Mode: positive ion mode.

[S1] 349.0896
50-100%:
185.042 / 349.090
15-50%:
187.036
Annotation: Ion formula C15H18NaO8+; adduct and structure open. RT 101 s.
Fragment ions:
- 349.090 precursor
- 187.036 C9H8NaO3+ (C6H10O5 lost)
- 185.042 C6H10NaO5+ (C9H8O3 lost)
Ranked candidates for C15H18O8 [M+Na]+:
- O=C(O)C=Cc1ccc(OC2OC(CO)C(O)C(O)C2O)cc1: 0.11
- Coumaroyl Hexoside, O=C(C=Cc1ccc(O)cc1)OC1OC(CO)C(O)C(O)C1O: 0.08
- O=C(O)C=Cc1ccccc1OC1OC(CO)C(O)C(O)C1O: 0.05
- O=C(C=C(O)c1ccccc1)OC1OC(CO)C(O)C(O)C1O: 0.05
- something else: 0.71

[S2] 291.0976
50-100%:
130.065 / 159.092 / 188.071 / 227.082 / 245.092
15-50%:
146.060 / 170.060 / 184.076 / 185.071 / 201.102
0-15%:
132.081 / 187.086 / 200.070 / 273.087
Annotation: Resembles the [M+H]+ spectrum of 3-hydroxypropionyl tryptophan (O=C(CCO)NC(Cc1c[nH]c2ccccc12)C(=O)O, m/z 277.1183); the precursor differs by +O -H2. So [M+H]+ of C14H14N2O5. Treat the relationship as a lead only. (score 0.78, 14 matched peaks). RT 146 s.
Fragment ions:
- 273.087 C14H13N2O4+ (H2O lost)
- 245.092 C13H13N2O3+ (CH2O2 lost)
- 227.082 C13H11N2O2+ (CH2O2 + H2O lost)
- 188.071 C11H10NO2+ (C3H5NO3 lost)
- 187.086 C11H11N2O+ (C3H4O4 lost)
- 184.076 C12H10NO+ (C2H5NO4 lost)
- 170.060 C11H8NO+ (C3H7NO4 lost)
- 159.092 C10H11N2+ (C4H4O5 lost)
- 146.060 C9H8NO+ (C5H7NO4 lost)
- 132.081 C9H10N+ (C5H5NO5 lost)
- 130.065 C9H8N+ (C5H7NO5 lost)

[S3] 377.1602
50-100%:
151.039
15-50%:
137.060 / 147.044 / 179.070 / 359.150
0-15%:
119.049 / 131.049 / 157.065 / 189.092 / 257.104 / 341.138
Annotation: C20H25O7+; most likely C20H24O7 as [M+H]+. No structure assigned. RT 151 s.
Fragment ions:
- 359.150 C20H23O6+ (H2O lost)
- 341.138 C20H21O5+ (2 H2O lost)
- 179.070 C10H11O3+ (C10H14O4 lost)
- 157.065 C11H9O+
- 151.039 C8H7O3+
- 147.044 C9H7O2+
- 137.060 C8H9O2+
- 131.049 C9H7O+
- 119.049 C8H7O+
Ranked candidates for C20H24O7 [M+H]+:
- COc1cc(CC(CO)C(CO)C(=O)c2ccc(O)c(OC)c2)ccc1O (in silico): 0.15
- something else: 0.85

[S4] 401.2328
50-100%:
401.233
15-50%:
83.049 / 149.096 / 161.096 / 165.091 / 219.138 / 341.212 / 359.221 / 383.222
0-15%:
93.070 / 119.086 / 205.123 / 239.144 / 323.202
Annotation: Ion formula C24H33O5+; adduct and structure open. Likely class: Steroids and steroid derivatives. RT 173 s.
Fragment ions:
- 401.233 precursor
- 383.222 C24H31O4+ (H2O lost)
- 359.221 C22H31O4+ (C2H2O lost)
- 341.212 C22H29O3+ (C2H4O2 lost)
- 323.202 C22H27O2+ (C2H6O3 lost)
- 239.144 C17H19O+ (C7H14O4 lost)
- 219.138 C14H19O2+ (C10H14O3 lost)
- 205.123 C13H17O2+ (C11H16O3 lost)
- 165.091 C10H13O2+
- 161.096 C11H13O+
- 149.096 C10H13O+
- 119.086 C9H11+
- 93.070 C7H9+
- 83.049 C5H7O+

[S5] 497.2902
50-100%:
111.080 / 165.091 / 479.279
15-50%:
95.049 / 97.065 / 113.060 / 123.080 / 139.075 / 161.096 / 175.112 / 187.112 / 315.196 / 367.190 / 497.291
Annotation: Ion formula C30H41O6+; adduct and structure open. Likely class: Steroids and steroid derivatives. RT 185 s.
Fragment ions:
- 497.291 precursor
- 479.279 C30H39O5+ (H2O lost)
- 367.190 C23H27O4+ (C7H14O2 lost)
- 315.196 C20H27O3+ (C10H14O3 lost)
- 187.112 C13H15O+
- 175.112 C12H15O+
- 165.091 C10H13O2+
- 161.096 C11H13O+
- 139.075 C8H11O2+
- 123.080 C8H11O+
- 113.060 C6H9O2+
- 111.080 C7H11O+
- 97.065 C6H9O+
- 95.049 C6H7O+

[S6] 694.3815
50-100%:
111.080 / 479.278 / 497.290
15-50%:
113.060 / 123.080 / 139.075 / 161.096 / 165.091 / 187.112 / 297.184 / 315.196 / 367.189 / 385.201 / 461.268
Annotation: C36H52O12, [M+NH4]+: Cucurbitacine I glucoside or an isomer (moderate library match). CC(C)(O)C=CC(=O)C(C)(O)C1C(O)CC2(C)C3CC=C4C(C=C(OC5OC(CO)C(O)C(O)C5O)C(=O)C4(C)C)C3(C)C(=O)CC12C. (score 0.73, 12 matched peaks). RT 186 s.
Fragment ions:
- 497.290 C30H41O6+ (C6H15NO6 lost)
- 385.201 C23H29O5+
- 367.189 C23H27O4+
- 315.196 C20H27O3+
- 297.184 C20H25O2+
- 165.091 C10H13O2+
- 139.075 C8H11O2+
- 113.060 C6H9O2+
- 111.080 C7H11O+

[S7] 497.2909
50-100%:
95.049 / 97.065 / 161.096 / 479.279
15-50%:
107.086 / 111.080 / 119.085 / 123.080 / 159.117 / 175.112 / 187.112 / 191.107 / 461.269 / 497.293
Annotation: Ion formula C30H41O6+; adduct and structure open. RT 218 s.
Fragment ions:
- 497.293 precursor
- 479.279 C30H39O5+ (H2O lost)
- 461.269 C30H37O4+ (2 H2O lost)
- 191.107 C12H15O2+
- 187.112 C13H15O+
- 175.112 C12H15O+
- 161.096 C11H13O+
- 159.117 C12H15+
- 123.080 C8H11O+
- 119.085 C9H11+
- 111.080 C7H11O+
- 107.086 C8H11+
- 97.065 C6H9O+
- 95.049 C6H7O+

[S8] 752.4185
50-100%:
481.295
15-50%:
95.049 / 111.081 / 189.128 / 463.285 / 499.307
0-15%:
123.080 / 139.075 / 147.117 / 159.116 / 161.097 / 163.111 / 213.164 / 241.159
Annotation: C39H62NO13+; most likely C39H58O13 as [M+NH4]+. No structure assigned. Likely class: Steroids and steroid derivatives. RT 222 s.
Fragment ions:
- 499.307 C30H43O6+
- 481.295 C30H41O5+
- 241.159 C17H21O+
- 213.164 C16H21+
- 189.128 C13H17O+
- 163.111 C11H15O+
- 161.097 C11H13O+
- 159.116 C12H15+
- 147.117 C11H15+
- 139.075 C8H11O2+
- 123.080 C8H11O+
- 111.081 C7H11O+
- 95.049 C6H7O+

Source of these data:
Organism: Cucumis melo
Instrument: Q Exactive
Study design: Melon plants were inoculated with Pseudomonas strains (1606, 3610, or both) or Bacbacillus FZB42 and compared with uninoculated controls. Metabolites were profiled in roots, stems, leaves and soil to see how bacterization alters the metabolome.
Treatment: Bacillus FZB42
Material: root
Title: bacterized plants
